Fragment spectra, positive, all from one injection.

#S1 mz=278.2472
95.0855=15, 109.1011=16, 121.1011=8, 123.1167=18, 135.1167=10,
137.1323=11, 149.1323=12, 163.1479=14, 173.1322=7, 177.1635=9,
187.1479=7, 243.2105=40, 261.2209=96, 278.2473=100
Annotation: The ion is C18H32NO+. Observed at 17.6 min.
Fragment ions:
  95.0855 = C7H11+
  109.1011 = C8H13+
  121.1011 = C9H13+
  123.1167 = C9H15+
  135.1167 = C10H15+
  137.1323 = C10H17+
  149.1323 = C11H17+
  163.1479 = C12H19+
  177.1635 = C13H21+
  243.2105 = C18H27+ loss of H2O + NH3
  261.2209 = C18H29O+ loss of NH3
  278.2473 = precursor

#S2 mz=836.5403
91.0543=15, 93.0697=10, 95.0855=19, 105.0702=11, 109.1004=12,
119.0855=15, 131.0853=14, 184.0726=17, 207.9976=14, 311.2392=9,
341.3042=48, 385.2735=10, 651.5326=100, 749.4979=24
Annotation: [M+H]+ of PS 40:6, C46H78NO10P (rule-based lipid annotation). Only the total of carbons and double bonds is known. Observed at 18.9 min.
Fragment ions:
  91.0543 = C7H7+
  93.0697 = C7H9+
  95.0855 = C7H11+
  105.0702 = C8H9+
  109.1004 = C8H13+
  119.0855 = C9H11+
  131.0853 = C10H11+
  341.3042 = C21H41O3+
  385.2735 = C25H37O3+

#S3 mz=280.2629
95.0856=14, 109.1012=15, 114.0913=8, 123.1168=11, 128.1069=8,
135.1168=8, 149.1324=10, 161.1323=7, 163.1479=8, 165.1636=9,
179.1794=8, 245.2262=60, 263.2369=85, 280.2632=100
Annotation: The ion is C18H34NO+. Observed at 20.6 min.
Fragment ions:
  95.0856 = C7H11+
  109.1012 = C8H13+
  114.0913 = C6H12NO+
  123.1168 = C9H15+
  128.1069 = C7H14NO+
  135.1168 = C10H15+
  149.1324 = C11H17+
  163.1479 = C12H19+
  165.1636 = C12H21+
  179.1794 = C13H23+
  245.2262 = C18H29+ loss of H2O + NH3
  263.2369 = C18H31O+ loss of NH3
  280.2632 = precursor

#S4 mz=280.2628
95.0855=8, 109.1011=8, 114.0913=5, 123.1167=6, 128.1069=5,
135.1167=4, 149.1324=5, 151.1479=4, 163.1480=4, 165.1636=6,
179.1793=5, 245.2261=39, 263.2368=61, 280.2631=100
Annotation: The ion is C18H34NO+. Likely class: Fatty Acyls. Observed at 23.8 min.
Fragment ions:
  95.0855 = C7H11+
  109.1011 = C8H13+
  114.0913 = C6H12NO+
  123.1167 = C9H15+
  128.1069 = C7H14NO+
  135.1167 = C10H15+
  149.1324 = C11H17+
  151.1479 = C11H19+
  163.1480 = C12H19+
  165.1636 = C12H21+
  179.1793 = C13H23+
  245.2261 = C18H29+ loss of H2O + NH3
  263.2368 = C18H31O+ loss of NH3
  280.2631 = precursor

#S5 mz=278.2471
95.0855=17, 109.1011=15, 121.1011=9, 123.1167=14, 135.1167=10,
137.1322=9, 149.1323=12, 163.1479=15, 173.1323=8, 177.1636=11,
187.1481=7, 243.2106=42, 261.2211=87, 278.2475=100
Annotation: The ion is C18H32NO+. Observed at 19.7 min.
Fragment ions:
  95.0855 = C7H11+
  109.1011 = C8H13+
  121.1011 = C9H13+
  123.1167 = C9H15+
  135.1167 = C10H15+
  137.1322 = C10H17+
  149.1323 = C11H17+
  163.1479 = C12H19+
  177.1636 = C13H21+
  243.2106 = C18H27+ loss of H2O + NH3
  261.2211 = C18H29O+ loss of NH3
  278.2475 = precursor

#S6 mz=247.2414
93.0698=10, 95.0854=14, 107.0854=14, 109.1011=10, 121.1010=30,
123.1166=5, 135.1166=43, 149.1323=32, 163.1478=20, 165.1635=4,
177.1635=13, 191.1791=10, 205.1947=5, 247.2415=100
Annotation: The ion is C18H31+. Observed at 26.0 min.
Fragment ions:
  93.0698 = C7H9+
  95.0854 = C7H11+
  107.0854 = C8H11+
  109.1011 = C8H13+
  121.1010 = C9H13+
  123.1166 = C9H15+
  135.1166 = C10H15+
  149.1323 = C11H17+ loss of C7H14
  163.1478 = C12H19+ loss of C6H12
  165.1635 = C12H21+ loss of C6H10
  177.1635 = C13H21+ loss of C5H10
  191.1791 = C14H23+ loss of C4H8
  205.1947 = C15H25+ loss of C3H6
  247.2415 = precursor

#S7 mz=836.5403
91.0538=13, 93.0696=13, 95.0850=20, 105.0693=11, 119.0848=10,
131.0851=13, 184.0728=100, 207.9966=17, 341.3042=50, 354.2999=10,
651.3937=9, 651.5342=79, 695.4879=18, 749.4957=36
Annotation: Fragments are those of a phosphatidylserine. Mass fits PS 40:6, C46H78NO10P, as [M+H]+. Observed at 25.4 min.
Fragment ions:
  91.0538 = C7H7+
  93.0696 = C7H9+
  95.0850 = C7H11+
  105.0693 = C8H9+
  119.0848 = C9H11+
  131.0851 = C10H11+
  341.3042 = C21H41O3+
  354.2999 = C21H40NO3+

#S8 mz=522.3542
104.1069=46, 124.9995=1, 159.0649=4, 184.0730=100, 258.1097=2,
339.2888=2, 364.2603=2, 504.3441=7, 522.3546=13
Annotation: lysophosphatidylcholine; LPC 18:1; C26H52NO7P; [M+H]+. Observed at 19.8 min.
Fragment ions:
  104.1069 = C5H14NO+
  159.0649 = C7H11O4+
  184.0730 = C5H15NO4P+
  504.3441 = C26H51NO6P+ loss of H2O
  522.3546 = precursor

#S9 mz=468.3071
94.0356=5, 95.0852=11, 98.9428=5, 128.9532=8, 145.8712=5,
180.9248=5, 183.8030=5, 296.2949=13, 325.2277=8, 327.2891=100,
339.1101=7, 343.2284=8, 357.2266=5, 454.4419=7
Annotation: Level 3: LPE 17:0 | C22H46NO7P | [M+H]+. The spectrum gives chain length, not branching or attachment site. Observed at 21.6 min.
Fragment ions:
  95.0852 = C7H11+
  296.2949 = C19H38NO+
  327.2891 = C20H39O3+

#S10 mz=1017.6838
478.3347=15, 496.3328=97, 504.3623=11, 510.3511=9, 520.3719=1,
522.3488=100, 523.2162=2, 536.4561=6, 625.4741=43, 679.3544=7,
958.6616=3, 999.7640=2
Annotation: No annotation. Observed at 18.1 min.

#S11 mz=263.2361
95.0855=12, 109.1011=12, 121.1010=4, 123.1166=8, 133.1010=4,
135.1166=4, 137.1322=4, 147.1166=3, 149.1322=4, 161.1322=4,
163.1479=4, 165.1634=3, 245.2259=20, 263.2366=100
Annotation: The ion is C18H31O+. Likely class: Fatty Acyls. Observed at 23.0 min.
Fragment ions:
  95.0855 = C7H11+
  109.1011 = C8H13+
  121.1010 = C9H13+
  123.1166 = C9H15+
  133.1010 = C10H13+
  135.1166 = C10H15+
  137.1322 = C10H17+
  147.1166 = C11H15+
  149.1322 = C11H17+
  161.1322 = C12H17+
  163.1479 = C12H19+
  165.1634 = C12H21+ loss of C6H10O
  245.2259 = C18H29+ loss of H2O
  263.2366 = precursor

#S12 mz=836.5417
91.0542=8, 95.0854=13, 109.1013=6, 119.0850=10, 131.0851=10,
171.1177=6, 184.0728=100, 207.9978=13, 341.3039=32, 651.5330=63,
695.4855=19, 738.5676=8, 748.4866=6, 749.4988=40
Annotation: phosphatidylserine; PS 40:6; C46H78NO10P; [M+H]+. Observed at 26.4 min.
Fragment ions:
  91.0542 = C7H7+
  95.0854 = C7H11+
  109.1013 = C8H13+
  119.0850 = C9H11+
  131.0851 = C10H11+
  341.3039 = C21H41O3+
  738.5676 = C46H76NO6+ loss of H3PO4
  748.4866 = C42H71NO8P+ loss of C4H8O2

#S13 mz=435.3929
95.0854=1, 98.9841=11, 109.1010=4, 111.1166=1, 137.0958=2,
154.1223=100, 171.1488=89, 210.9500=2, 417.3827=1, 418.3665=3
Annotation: The ion is C27H51N2O2+. Observed at 25.5 min.
Fragment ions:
  109.1010 = C8H13+
  154.1223 = C9H16NO+
  171.1488 = C9H19N2O+

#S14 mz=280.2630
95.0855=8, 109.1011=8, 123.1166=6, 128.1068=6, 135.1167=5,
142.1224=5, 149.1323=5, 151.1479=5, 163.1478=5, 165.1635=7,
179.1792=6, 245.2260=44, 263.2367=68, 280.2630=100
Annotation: The ion is C18H34NO+. Likely class: Fatty Acyls. Observed at 26.0 min.
Fragment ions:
  95.0855 = C7H11+
  109.1011 = C8H13+
  123.1166 = C9H15+
  128.1068 = C7H14NO+
  135.1167 = C10H15+
  142.1224 = C8H16NO+
  149.1323 = C11H17+
  151.1479 = C11H19+
  163.1478 = C12H19+
  165.1635 = C12H21+
  179.1792 = C13H23+
  245.2260 = C18H29+ loss of H2O + NH3
  263.2367 = C18H31O+ loss of NH3
  280.2630 = precursor

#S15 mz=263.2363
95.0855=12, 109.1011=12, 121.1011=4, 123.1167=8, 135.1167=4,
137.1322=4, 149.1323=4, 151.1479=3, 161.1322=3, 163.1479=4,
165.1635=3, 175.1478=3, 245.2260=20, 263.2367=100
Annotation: The ion is C18H31O+. Likely class: Fatty Acyls. Observed at 22.0 min.
Fragment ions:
  95.0855 = C7H11+
  109.1011 = C8H13+
  121.1011 = C9H13+
  123.1167 = C9H15+
  135.1167 = C10H15+
  137.1322 = C10H17+
  149.1323 = C11H17+
  151.1479 = C11H19+
  161.1322 = C12H17+
  163.1479 = C12H19+
  165.1635 = C12H21+ loss of C6H10O
  175.1478 = C13H19+ loss of C5H12O
  245.2260 = C18H29+ loss of H2O
  263.2367 = precursor

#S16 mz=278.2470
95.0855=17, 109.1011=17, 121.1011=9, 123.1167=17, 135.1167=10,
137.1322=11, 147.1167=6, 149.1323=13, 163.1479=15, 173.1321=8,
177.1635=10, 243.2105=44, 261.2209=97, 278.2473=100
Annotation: The ion is C18H32NO+. Observed at 18.6 min.
Fragment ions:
  95.0855 = C7H11+
  109.1011 = C8H13+
  121.1011 = C9H13+
  123.1167 = C9H15+
  135.1167 = C10H15+
  137.1322 = C10H17+
  147.1167 = C11H15+
  149.1323 = C11H17+
  163.1479 = C12H19+
  177.1635 = C13H21+
  243.2105 = C18H27+ loss of H2O + NH3
  261.2209 = C18H29O+ loss of NH3
  278.2473 = precursor

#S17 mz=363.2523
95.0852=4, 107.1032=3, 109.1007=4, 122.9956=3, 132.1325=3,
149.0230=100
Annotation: Likely formula C22H34O4 ([M+H]+, ion C22H35O4+). Likely class: Benzene and substituted derivatives. Observed at 27.0 min.
Fragment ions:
  95.0852 = C7H11+
  149.0230 = C8H5O3+
Ranked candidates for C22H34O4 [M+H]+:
  Diheptyl phthalate, CCCCCCCOC(=O)c1ccccc1C(=O)OCCCCCCC (9%)
  2-tetradecoxycarbonylbenzoic acid, CCCCCCCCCCCCCCOC(=O)c1ccccc1C(=O)O (5%)
  Diisoheptyl phthalate, CC(C)CCCCOC(=O)c1ccccc1C(=O)OCCCCC(C)C (4%)
  not listed (82%)

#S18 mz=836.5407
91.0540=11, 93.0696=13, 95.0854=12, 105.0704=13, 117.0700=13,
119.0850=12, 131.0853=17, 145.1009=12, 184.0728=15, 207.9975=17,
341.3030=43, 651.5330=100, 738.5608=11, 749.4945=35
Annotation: [M+H]+ of PS 40:6, C46H78NO10P (rule-based lipid annotation). Only the total of carbons and double bonds is known. Observed at 20.0 min.
Fragment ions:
  91.0540 = C7H7+
  93.0696 = C7H9+
  95.0854 = C7H11+
  105.0704 = C8H9+
  117.0700 = C9H9+
  119.0850 = C9H11+
  131.0853 = C10H11+
  145.1009 = C11H13+
  341.3030 = C21H41O3+

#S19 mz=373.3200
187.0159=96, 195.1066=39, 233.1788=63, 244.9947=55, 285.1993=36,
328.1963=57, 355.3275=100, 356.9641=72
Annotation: Unknown. Observed at 20.4 min.

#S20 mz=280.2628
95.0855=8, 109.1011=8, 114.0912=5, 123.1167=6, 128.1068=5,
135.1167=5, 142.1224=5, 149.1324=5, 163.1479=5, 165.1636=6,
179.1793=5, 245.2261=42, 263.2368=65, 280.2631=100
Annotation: The ion is C18H34NO+. Likely class: Fatty Acyls. Observed at 24.8 min.
Fragment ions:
  95.0855 = C7H11+
  109.1011 = C8H13+
  114.0912 = C6H12NO+
  123.1167 = C9H15+
  128.1068 = C7H14NO+
  135.1167 = C10H15+
  142.1224 = C8H16NO+
  149.1324 = C11H17+
  163.1479 = C12H19+
  165.1636 = C12H21+
  179.1793 = C13H23+
  245.2261 = C18H29+ loss of H2O + NH3
  263.2368 = C18H31O+ loss of NH3
  280.2631 = precursor

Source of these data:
Species: Mus musculus
Acquired on: LTQ Orbitrap Velos
Run details: treatment: wild-type West Nile virus; strain: C57BL/6J; extract: MPLEx chloroform/methanol, lipid phase; method: LC-MS/MS lipidomics, positive mode, C18 150 mm; material: brain cortex; time: 2 days
Title: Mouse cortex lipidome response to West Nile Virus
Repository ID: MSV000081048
